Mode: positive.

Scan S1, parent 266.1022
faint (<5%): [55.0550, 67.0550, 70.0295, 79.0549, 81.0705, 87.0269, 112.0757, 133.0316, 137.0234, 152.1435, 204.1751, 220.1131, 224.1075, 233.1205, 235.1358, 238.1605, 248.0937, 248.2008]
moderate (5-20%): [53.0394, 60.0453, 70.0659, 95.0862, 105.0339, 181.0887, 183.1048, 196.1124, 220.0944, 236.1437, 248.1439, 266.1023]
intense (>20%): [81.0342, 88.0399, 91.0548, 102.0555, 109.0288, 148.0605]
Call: Assigned ions: 109.0288 C6H5O2+, 102.0555 C4H8NO2+. Likely formula C13H15NO5 ([M+H]+, ion C13H16NO5+). Likely class: Carboxylic acids and derivatives. (p = 0.98). Energy setting: 27.5.

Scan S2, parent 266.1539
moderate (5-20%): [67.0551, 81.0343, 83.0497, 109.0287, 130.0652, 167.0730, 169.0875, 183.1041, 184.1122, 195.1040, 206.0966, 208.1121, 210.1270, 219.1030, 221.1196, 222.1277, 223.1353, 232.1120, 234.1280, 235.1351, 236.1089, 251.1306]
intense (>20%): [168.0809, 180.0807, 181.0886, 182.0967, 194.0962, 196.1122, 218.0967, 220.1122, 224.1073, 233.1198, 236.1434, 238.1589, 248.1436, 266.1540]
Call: Composition C18H20NO+; not identified further. (p = 1.00). Energy setting: 27.5.

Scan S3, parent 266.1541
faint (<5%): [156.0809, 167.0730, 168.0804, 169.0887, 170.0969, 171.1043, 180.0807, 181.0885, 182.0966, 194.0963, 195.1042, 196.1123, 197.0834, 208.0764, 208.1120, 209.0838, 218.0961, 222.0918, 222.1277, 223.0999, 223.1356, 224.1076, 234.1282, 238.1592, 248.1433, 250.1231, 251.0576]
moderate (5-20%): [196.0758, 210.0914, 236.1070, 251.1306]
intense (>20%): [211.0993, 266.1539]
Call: Likely formula C18H19NO ([M+H]+, ion C18H20NO+). (p = 0.84). Energy setting: 27.5.

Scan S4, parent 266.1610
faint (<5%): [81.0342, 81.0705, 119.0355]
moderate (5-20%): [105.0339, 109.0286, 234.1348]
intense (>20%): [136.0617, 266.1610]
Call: Likely formula C12H19N5O2 ([M+H]+, ion C12H20N5O2+). Likely class: Imidazopyrimidines. (p = 0.96). Energy setting: 27.5.

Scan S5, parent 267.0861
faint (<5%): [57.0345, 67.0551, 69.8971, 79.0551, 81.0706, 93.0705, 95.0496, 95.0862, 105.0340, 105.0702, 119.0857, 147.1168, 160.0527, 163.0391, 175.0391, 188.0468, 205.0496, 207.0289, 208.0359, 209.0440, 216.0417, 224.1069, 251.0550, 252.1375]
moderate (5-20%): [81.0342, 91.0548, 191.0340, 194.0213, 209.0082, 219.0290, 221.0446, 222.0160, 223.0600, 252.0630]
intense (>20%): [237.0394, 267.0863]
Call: Main product ions: 237.0394 C11H9O6+, 219.0290 C11H7O5+, 81.0342 C5H5O+. Likely formula C13H14O6 ([M+H]+, ion C13H15O6+). (p = 0.99). Energy setting: 27.5.
Structure candidates for C13H14O6 [M+H]+, most likely first: 0.44 5,6,7,8-Tetramethoxycoumarin, COc1c(OC)c(OC)c2oc(=O)ccc2c1OC; 0.04 5,6,7,8-tetramethoxychromen-4-one, COc1c(OC)c(OC)c2c(=O)ccoc2c1OC (in silico); 0.04 8-hydroxy-5,6,7-trimethoxy-3-methylisochromen-1-one, COc1c(OC)c(O)c2c(=O)oc(C)cc2c1OC; 0.48 none of these

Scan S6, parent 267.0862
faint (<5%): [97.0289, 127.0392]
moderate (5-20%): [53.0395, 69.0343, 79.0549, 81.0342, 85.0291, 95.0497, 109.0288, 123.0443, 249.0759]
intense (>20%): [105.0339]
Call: Composition C13H15O6+; not identified further. Likely class: Benzene and substituted derivatives. (p = 1.00). Energy setting: 27.5.
Structure candidates, most likely first: 0.42 vacciniin, O=C(OCC1OC(O)C(O)C(O)C1O)c1ccccc1 as [M+H-H2O]+; 0.04 O=C(OC1C(CO)OC(O)C(O)C1O)c1ccccc1 as [M+H-H2O]+; 0.03 O=C(OC1C(O)C2COC(O2)C1O)c1ccccc1 as [M+H]+; 0.03 O=C(OC1C2OCC(O2)C(O)C1O)c1ccccc1 as [M+H]+; 0.03 O=C(OC1C2COC(O2)C(O)C1O)c1ccccc1 as [M+H]+; 0.45 none of these

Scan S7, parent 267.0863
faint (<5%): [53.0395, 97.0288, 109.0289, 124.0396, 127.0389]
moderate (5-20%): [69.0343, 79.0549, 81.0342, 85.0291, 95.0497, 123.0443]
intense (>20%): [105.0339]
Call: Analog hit: 4,6-O-Benzylidene-D-glucopyranose | OC1OC2COC(c3ccccc3)OC2C(O)C1O | [M+H]+ | delta -2.0157 | -H2. 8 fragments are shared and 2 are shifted. That gives C13H14O6 ([M+H]+). The formula is firmer than the structure. Energy setting: 27.5.

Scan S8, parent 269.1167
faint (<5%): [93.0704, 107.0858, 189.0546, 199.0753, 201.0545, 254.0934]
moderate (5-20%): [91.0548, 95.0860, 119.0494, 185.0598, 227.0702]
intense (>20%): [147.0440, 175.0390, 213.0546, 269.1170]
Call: Composition C17H17O3+; not identified further. Likely class: Coumarins and derivatives. (p = 1.00). Energy setting: 27.5.

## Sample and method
Organism listed for the study: Citrus trifoliata
MS platform: Q Exactive
Title: Reference metabolome of Citrus trifoliata, several tissues, redundant spectra removed
